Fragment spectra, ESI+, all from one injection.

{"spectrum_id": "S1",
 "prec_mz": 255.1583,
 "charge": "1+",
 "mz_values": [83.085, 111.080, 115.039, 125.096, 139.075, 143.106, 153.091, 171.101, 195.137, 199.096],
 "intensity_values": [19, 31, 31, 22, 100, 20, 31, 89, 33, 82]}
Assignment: Ion formula C14H23O4+; adduct and structure open. Retention time: 228 s.
Peaks: m/z 83.085 C6H11+ | m/z 111.080 C7H11O+ | m/z 115.039 C5H7O3+ | m/z 125.096 C8H13O+ | m/z 139.075 C8H11O2+ | m/z 143.106 C8H15O2+ | m/z 153.091 C9H13O2+ | m/z 171.101 C9H15O3+ | m/z 195.137 C12H19O2+ | m/z 199.096 C10H15O4+

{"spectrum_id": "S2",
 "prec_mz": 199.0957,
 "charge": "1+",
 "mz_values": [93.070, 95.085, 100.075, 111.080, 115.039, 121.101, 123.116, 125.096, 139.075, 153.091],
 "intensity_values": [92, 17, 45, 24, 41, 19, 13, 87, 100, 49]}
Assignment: Ion formula C10H15O4+; adduct and structure open. Retention time: 228 s.
Peaks: m/z 93.070 C7H9+ | m/z 95.085 C7H11+ | m/z 111.080 C7H11O+ | m/z 115.039 C5H7O3+ | m/z 121.101 C9H13+ | m/z 125.096 C8H13O+ | m/z 139.075 C8H11O2+ | m/z 153.091 C9H13O2+

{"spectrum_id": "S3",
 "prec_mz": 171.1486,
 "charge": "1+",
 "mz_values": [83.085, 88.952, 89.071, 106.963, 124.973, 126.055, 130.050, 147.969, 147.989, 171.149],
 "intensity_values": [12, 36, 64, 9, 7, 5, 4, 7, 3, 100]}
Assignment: Likely formula C9H18N2O ([M+H]+, ion C9H19N2O+). Retention time: 234 s.
Peaks: m/z 83.085 C6H11+ | m/z 89.071 C3H9N2O+ | m/z 171.149 C9H19N2O+ precursor
Chance of each structure for C9H18N2O [M+H]+: 2-amino-N-cyclohexylpropanamide, CC(N)C(=O)NC1CCCCC1, p=14% | 1-Cyclohexyl-3-ethylurea, CCNC(=O)NC1CCCCC1, p=6% | other, p=80%

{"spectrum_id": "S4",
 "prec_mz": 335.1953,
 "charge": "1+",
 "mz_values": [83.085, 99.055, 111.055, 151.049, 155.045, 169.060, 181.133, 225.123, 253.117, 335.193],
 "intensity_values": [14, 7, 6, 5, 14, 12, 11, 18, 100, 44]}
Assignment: Likely formula C18H26N2O4 ([M+H]+, ion C18H27N2O4+). Retention time: 240 s.
Peaks: m/z 83.085 C6H11+ | m/z 99.055 C4H7N2O+ | m/z 111.055 C5H7N2O+ | m/z 151.049 C7H7N2O2+ | m/z 155.045 C6H7N2O3+ | m/z 169.060 C7H9N2O3+ | m/z 181.133 C10H17N2O+ | m/z 225.123 C11H17N2O3+ | m/z 253.117 C12H17N2O4+ | m/z 335.193 C18H27N2O4+ precursor

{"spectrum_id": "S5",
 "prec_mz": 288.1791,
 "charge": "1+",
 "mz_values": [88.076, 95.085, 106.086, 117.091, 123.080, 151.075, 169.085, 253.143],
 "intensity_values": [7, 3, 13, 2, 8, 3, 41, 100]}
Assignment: Ion formula C14H26NO5+; adduct and structure open. Retention time: 242 s.
Peaks: m/z 123.080 C8H11O+ | m/z 169.085 C9H13O3+ | m/z 253.143 C14H21O4+

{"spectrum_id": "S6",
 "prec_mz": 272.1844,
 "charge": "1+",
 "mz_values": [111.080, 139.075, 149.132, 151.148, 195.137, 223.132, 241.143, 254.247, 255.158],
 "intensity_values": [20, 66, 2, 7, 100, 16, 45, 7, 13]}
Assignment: Ion formula C14H26NO4+; adduct and structure open. Retention time: 245 s.
Peaks: m/z 111.080 C7H11O+ | m/z 139.075 C8H11O2+ | m/z 151.148 C11H19+ | m/z 195.137 C12H19O2+ | m/z 223.132 C13H19O3+ | m/z 241.143 C13H21O4+ | m/z 255.158 C14H23O4+

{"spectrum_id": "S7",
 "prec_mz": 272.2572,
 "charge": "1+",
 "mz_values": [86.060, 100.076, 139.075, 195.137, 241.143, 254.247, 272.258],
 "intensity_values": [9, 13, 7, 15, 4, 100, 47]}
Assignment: Likely formula C16H33NO2 ([M+H]+, ion C16H34NO2+). Retention time: 248 s.
Peaks: m/z 86.060 C4H8NO+ | m/z 100.076 C5H10NO+ | m/z 254.247 C16H32NO+ | m/z 272.258 C16H34NO2+ precursor
Chance of each structure for C16H33NO2 [M+H]+: CCCCCCCCCCCCN1CCOC(O)C1 (in silico), p=11% | other, p=89%

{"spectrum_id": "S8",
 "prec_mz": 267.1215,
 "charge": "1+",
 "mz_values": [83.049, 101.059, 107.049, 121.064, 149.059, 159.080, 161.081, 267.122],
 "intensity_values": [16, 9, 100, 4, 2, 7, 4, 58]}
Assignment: Ion formula C14H19O5+; adduct and structure open. Retention time: 256 s.
Peaks: m/z 83.049 C5H7O+ | m/z 101.059 C5H9O2+ | m/z 107.049 C7H7O+ | m/z 159.080 C11H11O+ | m/z 267.122 C14H19O5+ precursor

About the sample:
Sample origin: Homo sapiens
Acquired on: Q Exactive
Material: tooth powder
Extract: methanol-water (1:1)
Method: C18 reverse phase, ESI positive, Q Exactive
Clinical group: no disease reported
Title: phase2 1000 teeth
